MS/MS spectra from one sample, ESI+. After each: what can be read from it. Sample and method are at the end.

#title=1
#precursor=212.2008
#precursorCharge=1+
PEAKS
* [81.0711, 5] "C6H9+"
* [83.0868, 4] "C6H11+"
* [88.0764, 10] "C4H10NO+"
* [114.1279, 14] "C7H16N+"
* [130.1241, 6] "C7H16NO+"
* [155.0715, 2]
* [169.9344, 2]
* [196.1721, 4] "C12H22NO+"
* [201.9243, 2]
* [212.2008, 100] "C13H26NO+ precursor"
END
Ion C13H26NO+, likely [M+H]+ of C13H25NO; structure open. Estimated probability 0.94. It comes off at 0.9 min.
Chance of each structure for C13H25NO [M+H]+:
N-cyclohexyl-N,4-dimethylpentanamide, CC(C)CCC(=O)N(C)C1CCCCC1 (0.14)
other (0.86)

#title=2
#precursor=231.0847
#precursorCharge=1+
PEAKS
* [84.9611, 2]
* [86.0615, 3] "C4H8NO+"
* [87.0451, 1] "C4H7O2+"
* [114.0927, 2] "C6H12NO+"
* [171.0674, 3] "C9H7N4+"
* [192.9135, 1]
* [208.9617, 3]
* [214.0583, 5] "C9H9N3NaO2+"
* [215.0847, 2]
* [231.0883, 100] "C9H12N4NaO2+ precursor"
END
Composition C9H12N4NaO2+; not identified further. This ion alone may not settle the call. Estimated probability 0.98. It comes off at 0.4 min.

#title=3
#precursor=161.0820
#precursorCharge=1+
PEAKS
* [79.0297, 11] "C4H3N2+"
* [93.0452, 66] "C5H5N2+"
* [95.0609, 17] "C5H7N2+"
* [96.0448, 24]
* [111.0555, 11]
* [119.0607, 22] "C7H7N2+"
* [120.0557, 95] "C6H6N3+"
* [121.0642, 31]
* [134.0713, 21] "C7H8N3+"
* [161.0821, 100] "C8H9N4+ precursor"
END
Composition C8H9N4+; not identified further. Estimated probability 1.00. It comes off at 0.2 min.

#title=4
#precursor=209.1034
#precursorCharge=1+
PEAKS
* [89.0602, 16]
* [103.0757, 28] "C5H11O2+"
* [149.0708, 31] "C8H9N2O+"
* [175.0502, 11]
* [185.9273, 7]
* [191.0815, 7]
* [192.0765, 100] "C9H10N3O2+"
* [193.0804, 12]
* [200.9185, 7]
* [203.9382, 20]
END
Composition C9H13N4O2+; not identified further. Estimated probability 1.00. It comes off at 1.0 min.
Chance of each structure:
[3-(carbamoylamino)-4-methylphenyl]urea, Cc1ccc(NC(N)=O)cc1NC(N)=O as [M+H]+ (0.19)
[3-(carbamoylamino)-2-methylphenyl]urea, Cc1c(NC(N)=O)cccc1NC(N)=O as [M+H]+ (0.06)
(3-isocyanato-4-methylphenyl)urea, Cc1ccc(NC(N)=O)cc1N=C=O as [M+NH4]+ (0.05)
other (0.70)

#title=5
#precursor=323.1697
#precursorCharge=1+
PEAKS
* [88.0771, 9]
* [89.0610, 8] "C4H9O2+"
* [111.0442, 29] "C6H7O2+"
* [114.1280, 33]
* [129.0557, 7] "C6H9O3+"
* [155.0702, 54]
* [173.0808, 66]
* [217.1068, 100] "C10H17O5+"
* [218.1103, 14]
* [277.1002, 9]
END
Composition C14H27O8+; not identified further. Class: Fatty Acyls. Estimated probability 0.98. It comes off at 0.7 min.

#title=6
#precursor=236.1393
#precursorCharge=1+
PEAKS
* [88.0762, 100] "C4H10NO+"
* [89.0795, 5]
* [149.0709, 36] "C8H9N2O+"
* [150.0743, 4]
* [155.0720, 4]
* [169.9330, 3]
* [183.9121, 2]
* [201.9226, 3]
* [213.9225, 13]
* [236.1399, 9] "C12H18N3O2+ precursor"
END
Ion C12H18N3O2+, likely [M+H]+ of C12H17N3O2; structure open. Estimated probability 0.96. It comes off at 1.0 min.
Chance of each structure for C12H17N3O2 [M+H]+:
N-(3-amino-4-methylphenyl)morpholine-4-carboxamide, Cc1ccc(NC(=O)N2CCOCC2)cc1N (0.23)
N-(5-amino-2-methylphenyl)morpholine-4-carboxamide, Cc1ccc(N)cc1NC(=O)N1CCOCC1 (0.05)
other (0.72)

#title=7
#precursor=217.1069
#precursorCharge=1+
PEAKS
* [83.0497, 16] "C5H7O+"
* [101.0600, 12] "C5H9O2+"
* [111.0443, 52] "C6H7O2+"
* [129.0546, 21] "C6H9O3+"
* [155.0701, 100]
* [156.0735, 10]
* [173.0807, 71]
* [194.9434, 18]
* [199.0964, 9] "C10H15O4+"
* [217.1067, 69] "C10H17O5+ precursor"
END
Composition C10H17O5+; not identified further. Estimated probability 0.99. It comes off at 0.2 min.

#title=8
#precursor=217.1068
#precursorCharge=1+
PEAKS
* [83.0497, 15] "C5H7O+"
* [89.0602, 10] "C4H9O2+"
* [101.0601, 14] "C5H9O2+"
* [111.0443, 56] "C6H7O2+"
* [129.0547, 21] "C6H9O3+"
* [155.0702, 100]
* [156.0737, 10]
* [173.0808, 81]
* [194.9434, 23]
* [217.1066, 78] "C10H17O5+ precursor"
END
Composition C10H17O5+; not identified further. Estimated probability 0.93. It comes off at 1.0 min.

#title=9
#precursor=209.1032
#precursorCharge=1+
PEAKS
* [147.0551, 4]
* [149.0708, 26] "C8H9N2O+"
* [150.0746, 2]
* [175.0501, 11]
* [192.0765, 100] "C9H10N3O2+"
* [193.0797, 12]
* [193.0972, 2]
* [209.1031, 4] "C9H13N4O2+ precursor"
END
Composition C9H13N4O2+; not identified further. Estimated probability 1.00. It comes off at 0.7 min.
Chance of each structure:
[3-(carbamoylamino)-4-methylphenyl]urea, Cc1ccc(NC(N)=O)cc1NC(N)=O as [M+H]+ (0.19)
[3-(carbamoylamino)-2-methylphenyl]urea, Cc1c(NC(N)=O)cccc1NC(N)=O as [M+H]+ (0.06)
(3-isocyanato-4-methylphenyl)urea, Cc1ccc(NC(N)=O)cc1N=C=O as [M+NH4]+ (0.05)
other (0.70)

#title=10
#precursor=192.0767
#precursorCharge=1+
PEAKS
* [106.0654, 12] "C7H8N+"
* [121.0761, 7] "C7H9N2+"
* [134.0475, 18]
* [135.0437, 11] "C8H7O2+"
* [147.0552, 26] "C8H7N2O+"
* [149.0709, 100] "C8H9N2O+"
* [150.0746, 9]
* [175.0501, 42] "C9H7N2O2+"
* [175.0861, 10]
* [192.0765, 67] "C9H10N3O2+ precursor"
END
Composition C9H10N3O2+; not identified further. Estimated probability 1.00. It comes off at 0.7 min.

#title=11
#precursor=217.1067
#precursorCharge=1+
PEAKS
* [83.0497, 16] "C5H7O+"
* [89.0601, 10] "C4H9O2+"
* [101.0601, 13] "C5H9O2+"
* [111.0443, 49] "C6H7O2+"
* [129.0547, 22] "C6H9O3+"
* [155.0701, 100]
* [156.0736, 11]
* [173.0808, 73]
* [174.0841, 9]
* [217.1068, 66] "C10H17O5+ precursor"
END
Composition C10H17O5+; not identified further. Possibly formed in the source. Estimated probability 0.99. It comes off at 0.0 min.

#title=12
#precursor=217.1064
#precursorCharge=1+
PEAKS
* [83.0496, 15] "C5H7O+"
* [101.0600, 13] "C5H9O2+"
* [111.0442, 57] "C6H7O2+"
* [114.0915, 25]
* [129.0546, 22] "C6H9O3+"
* [155.0701, 99]
* [156.0736, 11]
* [173.0807, 81]
* [199.0964, 10] "C10H15O4+"
* [217.1060, 100] "C10H17O5+ precursor"
END
Composition C10H17O5+; not identified further. Estimated probability 0.99. It comes off at 0.4 min.

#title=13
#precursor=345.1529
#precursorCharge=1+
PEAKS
* [84.9608, 5]
* [111.0451, 5] "C6H7O2+"
* [130.1277, 4]
* [155.0721, 25]
* [172.9547, 4]
* [173.0832, 26]
* [217.1098, 5] "C10H17O5+"
* [328.0033, 4]
* [329.0529, 4]
* [345.1522, 100] "C14H26NaO8+ precursor"
END
Composition C14H26NaO8+; not identified further. Class: Fatty Acyls. This ion alone may not settle the call. Estimated probability 0.97. It comes off at 0.7 min.

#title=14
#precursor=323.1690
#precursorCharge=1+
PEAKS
* [89.0607, 3]
* [111.0443, 27] "C6H7O2+"
* [129.0548, 14] "C6H9O3+"
* [155.0702, 57]
* [173.0807, 65]
* [174.0856, 4]
* [199.0988, 9]
* [217.1070, 100] "C10H17O5+"
* [218.1103, 18]
* [261.1369, 10] "C12H21O6+"
END
Composition C14H27O8+; not identified further. Class: Fatty Acyls. Estimated probability 0.98. It comes off at 0.2 min.

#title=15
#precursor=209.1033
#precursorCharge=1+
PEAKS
* [89.0602, 4]
* [103.0757, 7] "C5H11O2+"
* [149.0708, 20] "C8H9N2O+"
* [172.9525, 7]
* [175.0501, 18]
* [175.0863, 10]
* [192.0766, 100] "C9H10N3O2+"
* [193.0820, 13]
* [193.0997, 15]
* [209.1036, 9] "C9H13N4O2+ precursor"
END
Composition C9H13N4O2+; not identified further. Estimated probability 1.00. It comes off at 0.4 min.
Chance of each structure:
[3-(carbamoylamino)-4-methylphenyl]urea, Cc1ccc(NC(N)=O)cc1NC(N)=O as [M+H]+ (0.19)
[3-(carbamoylamino)-2-methylphenyl]urea, Cc1c(NC(N)=O)cccc1NC(N)=O as [M+H]+ (0.06)
(3-isocyanato-4-methylphenyl)urea, Cc1ccc(NC(N)=O)cc1N=C=O as [M+NH4]+ (0.05)
other (0.70)

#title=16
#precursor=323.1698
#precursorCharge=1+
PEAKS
* [89.0609, 7] "C4H9O2+"
* [111.0443, 25] "C6H7O2+"
* [129.0561, 10] "C6H9O3+"
* [155.0702, 53]
* [173.0807, 56]
* [174.0867, 7]
* [199.0989, 8]
* [217.1069, 100] "C10H17O5+"
* [218.1102, 12]
* [261.1378, 9]
END
Composition C14H27O8+; not identified further. Class: Fatty Acyls. Estimated probability 0.98. It comes off at 0.1 min.

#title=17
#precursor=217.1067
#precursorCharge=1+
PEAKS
* [83.0497, 15] "C5H7O+"
* [89.0601, 10] "C4H9O2+"
* [101.0601, 12] "C5H9O2+"
* [111.0443, 56] "C6H7O2+"
* [129.0547, 20] "C6H9O3+"
* [155.0702, 100]
* [156.0736, 10]
* [173.0808, 78]
* [194.9435, 15]
* [217.1065, 77] "C10H17O5+ precursor"
END
Composition C10H17O5+; not identified further. Possibly formed in the source. Estimated probability 0.99. It comes off at 0.8 min.

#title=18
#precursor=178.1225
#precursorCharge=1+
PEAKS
* [91.0546, 13] "C7H7+"
* [119.0493, 45] "C8H7O+"
* [120.0527, 4]
* [123.0918, 7]
* [149.0708, 6]
* [149.1071, 4]
* [155.9745, 6]
* [172.9528, 7]
* [174.9848, 10]
* [178.1224, 100] "C11H16NO+ precursor"
END
Composition C11H16NO+; not identified further. Estimated probability 1.00. It comes off at 1.0 min.

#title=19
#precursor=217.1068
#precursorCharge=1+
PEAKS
* [83.0496, 14] "C5H7O+"
* [89.0602, 9] "C4H9O2+"
* [101.0600, 12] "C5H9O2+"
* [111.0443, 51] "C6H7O2+"
* [129.0546, 21] "C6H9O3+"
* [155.0701, 100]
* [156.0733, 9]
* [173.0807, 73]
* [199.0962, 9] "C10H15O4+"
* [217.1067, 64] "C10H17O5+ precursor"
END
Composition C10H17O5+; not identified further. Possibly formed in the source. Estimated probability 0.99. It comes off at 0.1 min.

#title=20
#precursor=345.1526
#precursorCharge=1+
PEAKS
* [111.0451, 5] "C6H7O2+"
* [155.0699, 34]
* [165.1348, 4]
* [173.0833, 20]
* [217.1088, 9] "C10H17O5+"
* [240.1138, 3]
* [270.9651, 4]
* [322.8656, 7]
* [345.1520, 100] "C14H26NaO8+ precursor"
END
Composition C14H26NaO8+; not identified further. Class: Fatty Acyls. This ion alone may not settle the call. Estimated probability 0.97. It comes off at 0.3 min.

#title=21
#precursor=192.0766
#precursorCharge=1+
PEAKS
* [106.0655, 10] "C7H8N+"
* [121.0762, 9] "C7H9N2+"
* [134.0475, 17]
* [135.0436, 8] "C8H7O2+"
* [147.0552, 24] "C8H7N2O+"
* [149.0709, 100] "C8H9N2O+"
* [150.0746, 10]
* [175.0502, 46] "C9H7N2O2+"
* [176.0539, 6]
* [192.0766, 64] "C9H10N3O2+ precursor"
END
Composition C9H10N3O2+; not identified further. Estimated probability 1.00. It comes off at 0.8 min.

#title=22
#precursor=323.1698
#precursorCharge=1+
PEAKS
* [111.0442, 24] "C6H7O2+"
* [114.1280, 56]
* [115.1326, 8]
* [129.0562, 9] "C6H9O3+"
* [155.0701, 46]
* [173.0806, 57]
* [174.0865, 8]
* [199.0987, 9]
* [217.1069, 100] "C10H17O5+"
* [218.1111, 15]
END
Composition C14H27O8+; not identified further. Class: Fatty Acyls. Estimated probability 0.98. It comes off at 0.6 min.

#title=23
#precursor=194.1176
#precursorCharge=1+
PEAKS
* [89.0602, 17]
* [107.0495, 5] "C7H7O+"
* [109.9600, 6]
* [114.1280, 5]
* [135.0440, 60] "C8H7O2+"
* [136.0476, 5]
* [170.9730, 8]
* [172.9528, 4]
* [188.9245, 4]
* [194.1174, 100] "C11H16NO2+ precursor"
END
Composition C11H16NO2+; not identified further. Estimated probability 0.99. It comes off at 0.3 min.

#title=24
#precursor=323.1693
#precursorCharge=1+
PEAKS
* [101.0606, 5] "C5H9O2+"
* [111.0455, 21] "C6H7O2+"
* [129.0561, 10] "C6H9O3+"
* [155.0701, 41]
* [173.0808, 54]
* [199.0992, 8]
* [217.1068, 100] "C10H17O5+"
* [218.1136, 10]
* [245.1899, 8]
* [261.1379, 6]
END
Composition C14H27O8+; not identified further. Class: Fatty Acyls. Estimated probability 0.98. It comes off at 0.4 min.

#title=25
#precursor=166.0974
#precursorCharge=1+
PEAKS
* [84.9602, 3]
* [106.0654, 4] "C7H8N+"
* [121.0761, 10] "C7H9N2+"
* [123.0917, 3]
* [124.0757, 8] "C7H10NO+"
* [130.9818, 3]
* [144.9973, 5]
* [149.0708, 100] "C8H9N2O+"
* [150.0744, 11]
* [166.0972, 6] "C8H12N3O+ precursor"
END
Ion C8H12N3O+, likely [M+H]+ of C8H11N3O; structure open. Estimated probability 0.82. It comes off at 0.4 min.
Chance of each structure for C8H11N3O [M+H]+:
(3-amino-4-methylphenyl)urea, Cc1ccc(NC(N)=O)cc1N (0.25)
(5-amino-2-methylphenyl)urea, Cc1ccc(N)cc1NC(N)=O (0.11)
(3-amino-2-methylphenyl)urea, Cc1c(N)cccc1NC(N)=O (0.03)
other (0.61)

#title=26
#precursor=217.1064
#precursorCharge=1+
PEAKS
* [83.0496, 14] "C5H7O+"
* [101.0600, 12] "C5H9O2+"
* [111.0443, 54] "C6H7O2+"
* [129.0546, 21] "C6H9O3+"
* [155.0701, 100]
* [156.0736, 10]
* [173.0807, 78]
* [194.9434, 12]
* [199.0965, 10] "C10H15O4+"
* [217.1062, 87] "C10H17O5+ precursor"
END
Composition C10H17O5+; not identified further. Estimated probability 0.99. It comes off at 0.7 min.

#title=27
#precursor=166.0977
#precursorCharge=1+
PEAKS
* [84.9602, 42]
* [96.0811, 8] "C6H10N+"
* [102.9705, 11]
* [121.0761, 9] "C7H9N2+"
* [122.0965, 7]
* [138.0912, 8]
* [139.0864, 21] "C7H11N2O+"
* [149.0708, 100] "C8H9N2O+"
* [150.0745, 11]
* [166.0978, 13] "C8H12N3O+ precursor"
END
Ion C8H12N3O+, likely [M+H]+ of C8H11N3O; structure open. Estimated probability 0.97. It comes off at 0.3 min.
Chance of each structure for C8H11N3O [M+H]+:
(3-amino-4-methylphenyl)urea, Cc1ccc(NC(N)=O)cc1N (0.17)
(5-amino-2-methylphenyl)urea, Cc1ccc(N)cc1NC(N)=O (0.03)
other (0.80)

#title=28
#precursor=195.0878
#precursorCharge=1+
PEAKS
* [89.0602, 27]
* [114.1280, 10]
* [130.9817, 10]
* [135.0441, 11]
* [135.0552, 24] "C7H7N2O+"
* [144.9974, 18]
* [161.0345, 12]
* [172.9923, 21]
* [178.0610, 100] "C8H8N3O2+"
* [179.0647, 11]
END
Composition C8H11N4O2+; not identified further. Estimated probability 1.00. It comes off at 0.5 min.
Chance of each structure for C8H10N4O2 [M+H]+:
[3-(carbamoylamino)phenyl]urea, NC(=O)Nc1cccc(NC(N)=O)c1 (0.38)
3-(2-carbamoylhydrazinyl)benzamide, NC(=O)NNc1cccc(C(N)=O)c1 (0.04)
other (0.58)

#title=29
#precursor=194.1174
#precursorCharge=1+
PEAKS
* [89.0602, 21]
* [114.1278, 5]
* [133.0859, 5]
* [135.0441, 52] "C8H7O2+"
* [136.0475, 5]
* [149.0709, 7]
* [170.9730, 6]
* [177.0658, 38]
* [188.9248, 4]
* [194.1174, 100] "C11H16NO2+ precursor"
END
Composition C11H16NO2+; not identified further. Estimated probability 0.98. It comes off at 1.0 min.

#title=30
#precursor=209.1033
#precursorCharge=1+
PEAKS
* [103.0757, 3]
* [128.1071, 4]
* [147.0551, 4]
* [149.0708, 24] "C8H9N2O+"
* [175.0500, 11]
* [192.0766, 100] "C9H10N3O2+"
* [193.0804, 12]
* [200.9185, 3]
* [203.9380, 7]
* [209.1037, 4] "C9H13N4O2+ precursor"
END
Composition C9H13N4O2+; not identified further. Estimated probability 1.00. It comes off at 0.9 min.
Chance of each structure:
[3-(carbamoylamino)-4-methylphenyl]urea, Cc1ccc(NC(N)=O)cc1NC(N)=O as [M+H]+ (0.19)
[3-(carbamoylamino)-2-methylphenyl]urea, Cc1c(NC(N)=O)cccc1NC(N)=O as [M+H]+ (0.06)
(3-isocyanato-4-methylphenyl)urea, Cc1ccc(NC(N)=O)cc1N=C=O as [M+NH4]+ (0.05)
other (0.70)

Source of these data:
Source: Homo sapiens
Instrument: Q Exactive
Study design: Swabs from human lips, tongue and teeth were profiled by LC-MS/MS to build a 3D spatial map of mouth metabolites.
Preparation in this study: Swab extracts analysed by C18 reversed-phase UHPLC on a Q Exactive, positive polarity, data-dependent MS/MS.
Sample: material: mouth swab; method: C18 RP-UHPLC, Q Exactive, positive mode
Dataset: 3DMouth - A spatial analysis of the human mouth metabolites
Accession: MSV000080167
